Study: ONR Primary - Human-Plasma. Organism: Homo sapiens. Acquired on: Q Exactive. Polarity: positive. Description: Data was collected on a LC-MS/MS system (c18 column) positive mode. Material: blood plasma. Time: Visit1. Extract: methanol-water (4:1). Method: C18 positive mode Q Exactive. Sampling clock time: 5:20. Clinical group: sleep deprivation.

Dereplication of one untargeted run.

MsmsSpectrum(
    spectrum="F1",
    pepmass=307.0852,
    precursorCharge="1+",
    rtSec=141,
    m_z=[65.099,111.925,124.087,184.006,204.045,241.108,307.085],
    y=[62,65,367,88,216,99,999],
    annotation=["","","C6H10N3+","C7H6NO3S+","","C13H13N4O+ (loss of H2O2S)","C13H15N4O3S+ precursor"]
)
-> C13H15N4O3S+; most likely C13H14N4O3S as [M+H]+. No structure assigned. Likely class: Benzene and substituted derivatives. (p = 0.95).
Structure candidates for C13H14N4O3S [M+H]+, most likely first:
  Cc1cc(C)nc(NS(=O)(=O)c2ccc(NC=O)cc2)n1 (0.45)
  formylsulfamethin, Cc1cc(NS(=O)(=O)c2ccc(NC=O)cc2)nc(C)n1 (0.11)
  C=Nc1ccc(S(=O)(=O)Nc2nc(C)cc(C)n2)cc1O (in silico) (0.03)
  not listed (0.41)

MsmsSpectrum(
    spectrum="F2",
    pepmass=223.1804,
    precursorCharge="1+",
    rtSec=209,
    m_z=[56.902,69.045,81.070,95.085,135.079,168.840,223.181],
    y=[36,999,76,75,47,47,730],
    annotation=["","C3H5N2+","C6H9+","C7H11+","C9H11O+ (loss of C4H12N2)","","C13H23N2O+ precursor"]
)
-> C13H23N2O+; most likely C13H22N2O as [M+H]+. No structure assigned. (p = 0.96).
Structure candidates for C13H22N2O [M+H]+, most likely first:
  1-imidazol-1-yldecan-1-one, CCCCCCCCCC(=O)n1ccnc1 (0.09)
  5-imidazol-1-yl-5-methyl-2-propan-2-ylcyclohexan-1-ol, CC(C)C1CCC(C)(n2ccnc2)CC1O (0.04)
  not listed (0.87)

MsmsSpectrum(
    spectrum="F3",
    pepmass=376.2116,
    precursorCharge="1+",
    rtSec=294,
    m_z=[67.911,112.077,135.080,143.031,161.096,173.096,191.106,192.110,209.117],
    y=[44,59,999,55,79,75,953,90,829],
    annotation=["","","C9H11O+","","C11H13O+","C12H13O+","C12H15O2+","","C12H17O3+"]
)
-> Composition C21H30NO5+; not identified further. Likely class: Benzene and substituted derivatives. (p = 1.00)

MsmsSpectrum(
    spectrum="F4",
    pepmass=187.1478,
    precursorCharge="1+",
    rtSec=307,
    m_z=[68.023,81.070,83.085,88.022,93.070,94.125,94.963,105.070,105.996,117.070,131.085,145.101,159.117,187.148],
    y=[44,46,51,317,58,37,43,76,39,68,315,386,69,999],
    annotation=["","C6H9+","C6H11+","","C7H9+ (loss of C7H10)","","","C8H9+ (loss of C6H10)","","C9H9+ (loss of C5H10)","C10H11+ (loss of C4H8)","C11H13+ (loss of C3H6)","C12H15+ (loss of C2H4)","C14H19+ precursor"]
)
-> Composition C14H19+; not identified further. (p = 1.00)

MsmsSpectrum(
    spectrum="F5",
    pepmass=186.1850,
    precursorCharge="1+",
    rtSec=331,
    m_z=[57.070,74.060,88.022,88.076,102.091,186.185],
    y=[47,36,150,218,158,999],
    annotation=["C4H9+","C3H8NO+","","C4H10NO+ (loss of C7H14)","C5H12NO+ (loss of C6H12)","C11H24NO+ precursor"]
)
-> C11H24NO+; most likely C11H23NO as [M+H]+. No structure assigned. (p = 0.91).
Structure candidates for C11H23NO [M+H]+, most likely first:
  undecanamide, CCCCCCCCCCC(N)=O (0.42)
  not listed (0.58)
